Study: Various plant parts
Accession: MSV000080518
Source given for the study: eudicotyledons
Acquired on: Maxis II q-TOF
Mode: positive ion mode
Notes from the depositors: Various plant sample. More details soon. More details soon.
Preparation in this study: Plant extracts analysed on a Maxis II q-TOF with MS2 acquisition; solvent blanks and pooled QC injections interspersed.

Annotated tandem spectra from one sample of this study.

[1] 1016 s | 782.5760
335.2571	999	C21H35O3+
325.2715	756	C20H37O3+
603.5010	281	C41H65NO2+•
261.2194	251	C18H29O+
585.4841	247	C38H65O4+
336.2604	146
326.2763	109
337.2745	97
135.1203	69
604.5023	65
243.2093	59	C18H27+
107.0823	44
586.5012	43	C34H68NO6+
173.1323	40
147.1150	35
121.1052	32
335.3119	31
705.5419	31
123.1177	30
Call: Precursor ion composition C44H80NO10+; no structure assigned.

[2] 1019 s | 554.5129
536.5018	999	C34H66NO3+
554.5123	806	precursor
537.5036	211
282.2770	145	C18H36NO+
272.2580	132	C16H34NO2+
264.2680	91	C18H34N+
247.2404	58	C18H31+
121.1002	58
518.4910	58	C34H64NO2+
109.1010	39
300.2906	39
203.1765	35
519.4742	32
135.1179	32
Call: C34H68NO4+; most likely C34H67NO4 as [M+H]+. No structure assigned. Likely class: Sphingolipids.

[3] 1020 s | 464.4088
447.3819	999	C29H51O3+
405.3707	859	C27H49O2+
169.0859	426	C9H13O3+
448.3864	189
429.3680	136
406.3724	116
191.1406	104
430.3791	53
111.1162	36
149.0936	32
149.0589	31
181.0855	31
Call: Ion formula C29H54NO3+; adduct and structure open.

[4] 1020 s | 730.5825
313.2729	999	C19H37O3+
551.4291	835
553.4467	667	C33H61O6+
313.2007	456	C17H29O5+
315.2159	440	C17H31O5+
695.5458	341	C41H75O8+
552.4290	263
659.5251	205	C41H71O6+
171.1370	188	C10H19O2+
457.3132	163	C25H45O7+
314.2764	142
241.1810	111	C17H23N+•
677.5345	109	C41H73O7+
554.4447	106
297.2066	93
696.5456	91
439.3009	81
269.1727	78	C15H25O4+
223.1682	71	C14H23O2+
421.2935	68
151.0760	67
95.0852	65	C7H11+
Call: C41H80NO9+; most likely C41H76O9 as [M+NH4]+. No structure assigned.

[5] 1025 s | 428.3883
411.3616	999	C29H47O+
412.3635	214
219.2107	155	C16H27+
191.1433	133	C13H19O+
205.1952	120	C15H25+
393.3517	118	C29H45+
109.1003	107	C8H13+
123.1167	99
149.1313	93
163.1473	87	C12H19+
97.0638	83	C6H9O+
175.1479	83
95.0853	70	C7H11+
191.1782	65	C14H23+
217.1948	61	C16H25+
165.0919	58
121.1008	49
161.1328	49
269.2263	48	C20H29+
135.1158	48
173.1307	45
189.1638	45	C14H21+
Call: C29H50NO+; most likely C29H46O as [M+NH4]+. No structure assigned.
Ranked candidates: CC1CCC2(C)CCC3(C)C(=CCC4C5(C)CCC(O)C(C)(N)C5CCC43C)C2C1C as [M+H]+ 0.10; CC1CCC2(C)CCC3(C)C(=CCC4C5(C)CCC(=O)C(C)C5CCC43C)C2C1C as [M+NH4]+ 0.06; other 0.84

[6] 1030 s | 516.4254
355.2835	999	C21H39O4+
327.2518	578	C19H35O4+
356.2840	130
127.1117	124	C8H15O+
355.3318	122
155.1441	90
328.2562	78
516.4241	64	precursor
327.3035	31
Call: C29H58NO6+; most likely C29H54O6 as [M+NH4]+. No structure assigned.

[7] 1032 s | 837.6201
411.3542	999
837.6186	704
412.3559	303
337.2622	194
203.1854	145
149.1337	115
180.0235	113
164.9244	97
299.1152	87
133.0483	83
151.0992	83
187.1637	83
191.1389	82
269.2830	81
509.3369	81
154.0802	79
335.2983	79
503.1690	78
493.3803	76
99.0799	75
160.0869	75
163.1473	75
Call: No annotation.

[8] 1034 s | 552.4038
201.1639	999	C15H21+
145.1007	675	C11H13+
151.1121	595	C10H15O+
159.1168	365	C12H15+
203.1796	348	C15H23+
149.0972	326
107.0855	262	C8H11+
105.0699	242	C8H9+
369.2807	221
133.1012	215
121.1019	205
93.0705	189	C7H9+
107.0483	187	C7H7O+
119.0853	154	C9H11+
95.0838	144
109.1004	143	C8H13+
367.2614	128	C25H35O2+
173.1308	125
117.0716	103
81.0688	102	C6H9+
147.1142	100
131.0837	95
Call: C35H54NO4+; most likely C35H50O4 as [M+NH4]+. No structure assigned.

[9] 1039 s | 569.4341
109.1006	999	C8H13+
127.1107	300	C8H15O+
569.4308	218	precursor
203.1793	197	C15H23+
177.1629	186	C13H21+
119.0852	137	C9H11+
121.1006	124
147.1161	114
221.1514	109
157.0994	105
95.0847	101	C7H11+
133.0995	97
107.0850	87	C8H11+
269.2244	85	C20H29+
189.1621	81
145.1011	78	C11H13+
161.1320	78
159.1162	78	C12H15+
137.1320	75	C10H17+
175.1477	75
197.1324	71	C15H17+
209.1334	68
Call: C40H57O2+; most likely C40H56O2 as [M+H]+. No structure assigned. Likely class: Prenol lipids.
Ranked candidates for C40H56O2 [M+H]+: Zeaxanthin, CC(C=CC=C(C)C=CC1=C(C)CC(O)CC1(C)C)=CC=CC=C(C)C=CC=C(C)C=CC1=C(C)CC(O)CC1(C)C 0.30; CC(C=CC=C(C)C=CC1=C(C)CCCC1(C)C)=CC=CC=C(C)C=CC=C(C)C1=CC2C(C)(C)CC(O)CC2(C)O1 0.05; Cryptocapsin, CC(C=CC=C(C)C=CC(=O)C1(C)CC(O)CC1(C)C)=CC=CC=C(C)C=CC=C(C)C=CC1=C(C)CCCC1(C)C 0.04; other 0.61

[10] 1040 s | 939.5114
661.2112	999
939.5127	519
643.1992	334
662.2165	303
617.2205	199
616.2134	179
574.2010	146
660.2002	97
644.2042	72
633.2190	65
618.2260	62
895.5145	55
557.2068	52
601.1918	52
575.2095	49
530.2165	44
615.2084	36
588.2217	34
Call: Not annotated.

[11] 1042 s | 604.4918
309.2422	999	C19H33O3+
335.2567	986	C21H35O3+
569.4553	416	C37H61O4+
587.4681	220
261.2202	122	C18H29O+
310.2451	112
95.0855	110	C7H11+
109.1017	104	C8H13+
570.4531	104
175.1469	91
336.2629	88
135.1165	77
147.1180	74
123.1167	65
107.0845	61	C8H11+
307.2248	56	C19H31O3+
588.4676	50
81.0709	49
311.2593	48
149.1322	47
137.1305	44
119.0841	43	C9H11+
Call: Level 3: DG 16:2_18:3 | C37H62O5 | [M+NH4]+.

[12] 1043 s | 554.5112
264.2680	999	C18H34N+
536.5038	791	C34H66NO3+
518.4911	371	C34H64NO2+
537.5056	214
252.2675	213	C17H34N+
282.2791	155	C18H36NO+
506.4890	153	C33H64NO2+
203.1795	109	C15H23+
265.2694	106
272.2588	103
519.4931	87
151.1098	70
121.1013	64
201.1630	60	C15H21+
147.1168	53
109.1014	46	C8H13+
247.2418	44	C18H31+
149.0944	42
133.0988	37
135.1138	37
95.0854	33
507.4955	32
Call: C34H68NO4+; most likely C34H67NO4 as [M+H]+. No structure assigned. Likely class: Organooxygen compounds.

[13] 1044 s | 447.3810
405.3711	999	C27H49O2+
447.3814	331	precursor
149.0230	301
165.0905	279	C10H13O2+
429.4077	238
406.3756	197
429.3721	189	C29H49O2+
430.4096	95
430.3768	72
219.2120	60
205.1921	49
137.1312	47	C10H17+
111.1182	44
95.0861	44	C7H11+
109.1025	44
150.0288	39
135.0806	38
139.0745	37
163.1478	36
163.0754	33
249.2209	32
97.1009	32
Call: Ion formula C29H51O3+; adduct and structure open.
Ranked candidates for C29H50O3 [M+H]+: Tocopherylquinone, CC1=C(C)C(=O)C(CCC(C)(O)CCCC(C)CCCC(C)CCCC(C)C)=C(C)C1=O 0.49; CCCCCCCCCCCCCCCCC(C)(O)CCC1=C(C)C(=O)C(C)=C(C)C1=O 0.05; other 0.46

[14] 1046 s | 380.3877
345.3504	999	C25H45+
363.3611	742	C25H47O+
109.1026	489
95.0857	431	C7H11+
137.1317	414	C10H17+
111.1175	369
97.0999	335	C7H13+
123.1147	231
163.1473	219	C12H19+
83.0841	192
81.0702	191	C6H9+
125.1326	189	C9H17+
239.2335	173
151.1469	154	C11H19+
99.0802	151	C6H11O+
165.1636	148	C12H21+
346.3590	147
179.1790	140	C13H23+
253.2510	132	C17H33O+
71.0494	130	C4H7O+
135.1179	122
141.1304	108
Call: Ion formula C25H50NO+; adduct and structure open.

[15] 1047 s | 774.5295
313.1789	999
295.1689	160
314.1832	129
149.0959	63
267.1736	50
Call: No annotation.

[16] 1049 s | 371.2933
203.1792	999	C15H23+
151.1122	430	C10H15O+
147.1166	213
109.1000	157	C8H13+
107.0847	146	C8H11+
105.0695	133	C8H9+
133.0991	120
119.0855	112	C9H11+
161.1319	112
95.0860	106	C7H11+
175.1495	98
81.0699	90	C6H9+
135.1149	84
204.1800	69
121.0998	59
93.0712	55
371.2929	46	precursor
148.1194	39
169.1255	38
123.1173	36
205.1903	36
Call: Ion formula C25H39O2+; adduct and structure open.

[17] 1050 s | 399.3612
399.3610	999	precursor
109.0641	175	C7H9O+
97.0644	154	C6H9O+
381.3508	41	C28H45+
123.0792	20	C8H11O+
83.0498	15	C5H7O+
149.0594	12
109.0999	12	C8H13+
95.0849	11	C7H11+
147.1174	10
98.0683	10
110.0666	9
241.1936	9	C18H25+
191.1404	8
123.1162	8
131.0506	7
175.1481	7
177.1650	6
81.0701	6
259.2044	6
255.2084	6
111.1179	6
Call: C28H47O+; most likely C28H46O as [M+H]+. No structure assigned. Likely class: Steroids and steroid derivatives.
Ranked candidates for C28H46O [M+H]+: campest-4-en-3-one, CC(C)C(C)CCC(C)C1CCC2C3CCC4=CC(=O)CCC4(C)C3CCC12C 0.44; CCC(C)CCCC(C)C1CCC2C3CCC4=CC(=O)CCC4(C)C3CCC12C 0.10; CCC(CCCC1CCC2C3CCC4=CC(=O)CCC4(C)C3CCC12C)C(C)C 0.04; CC(C)CCCC(C)C1CCC2C3C(C)CC4=CC(=O)CCC4(C)C3CCC12C 0.04; CC(C)CCCC(C)C1CCC2C3CC(C)C4=CC(=O)CCC4(C)C3CCC12C 0.04; other 0.34

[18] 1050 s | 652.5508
259.2039	999	C18H27O+
341.3036	963	C21H41O3+
617.5093	891	C39H69O5+
333.2410	672	C21H33O3+
277.1797	342	C17H25O3+
599.4999	223	C39H67O4+
241.1946	211	C18H25+
618.5150	211
161.1325	187
147.1160	170
342.3108	117
260.2076	117
351.2148	113	C20H31O5+
133.0999	106
145.1005	102	C11H13+
231.2090	88	C17H27+
334.2431	83
159.1158	81	C12H15+
315.2307	76	C21H31O2+
340.2913	75
149.1325	71
109.0998	70
Call: Ion formula probably C39H74NO6+.

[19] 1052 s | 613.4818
613.4796	999	precursor
335.2572	360	C21H35O3+
595.4682	231	C39H63O4+
261.2202	223	C18H29O+
161.1323	181
81.0707	166
133.0989	134
259.2047	134	C18H27O+
135.1168	123
337.2724	110	C21H37O3+
109.1011	106	C8H13+
333.2442	103
107.0848	101	C8H11+
163.1485	89	C12H19+
119.0845	82	C9H11+
121.0997	77
149.1302	70
159.1170	70	C12H15+
123.1149	69
173.1333	68
336.2551	68
95.0842	64	C7H11+
Call: C39H65O5+; most likely C39H64O5 as [M+H]+. No structure assigned. Likely class: Glycerolipids.

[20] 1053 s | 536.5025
262.2527	999	C18H32N+
518.4919	809	C34H64NO2+
519.4942	185
280.2628	166	C18H34NO+
500.4810	120	C34H62NO+
263.2559	115
250.2511	49	C17H32N+
488.4823	33
256.2628	33
Call: C34H66NO3+; most likely C34H65NO3 as [M+H]+. No structure assigned.

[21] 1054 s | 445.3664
165.0539	999	C9H9O3+
147.0434	532	C9H7O2+
445.3667	140	precursor
166.0602	62
409.3810	47
165.0876	31
Call: C29H49O3+; most likely C29H48O3 as [M+H]+. No structure assigned. Likely class: Cinnamic acids and derivatives.
Ranked candidates for C29H48O3 [M+H]+: icosyl (E)-3-(4-hydroxyphenyl)prop-2-enoate, CCCCCCCCCCCCCCCCCCCCOC(=O)C=Cc1ccc(O)cc1 0.49; other 0.51

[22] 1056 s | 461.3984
151.1109	999	C10H15O+
461.3994	178	precursor
165.0538	142	C9H9O3+
147.0439	65	C9H7O2+
152.1141	63
445.3636	57
169.1225	42	C10H17O2+
81.0329	41	C5H5O+
133.0995	37
123.1170	34
149.0942	31
Call: Ion formula probably C30H53O3+.

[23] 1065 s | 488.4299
135.0280	999	C4H7O5+
247.1540	356	C12H23O5+
89.0229	307	C3H5O3+
113.1316	257	C8H17+
359.2780	244	C20H39O5+
471.4061	209
117.0165	123
201.1489	90
71.0858	61	C5H11+
149.0943	49
107.0327	43	C3H7O4+
189.1138	42
472.4104	40
107.0488	34
71.0138	33
Call: C28H58NO5+; most likely C28H54O5 as [M+NH4]+. No structure assigned.

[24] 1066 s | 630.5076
335.2571	999	C21H35O3+
595.4713	168	C39H63O4+
261.2202	144	C18H29O+
337.2728	120	C21H37O3+
336.2617	120
613.4792	110	C39H65O5+
259.2040	78	C18H27O+
333.2408	77	C21H33O3+
95.0853	71	C7H11+
135.1160	56
314.2765	53
133.1004	48
161.1314	47
149.1324	46
313.2746	45
576.5021	45
109.1008	44	C8H13+
121.1000	44
147.1163	43
243.2123	41
173.1309	36
107.0842	35
Call: Lipid: DG 18:3_18:3 (C39H64O5, [M+NH4]+). Double-bond positions are not determined.

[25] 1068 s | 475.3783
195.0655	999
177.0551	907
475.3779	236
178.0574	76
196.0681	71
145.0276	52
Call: No annotation.
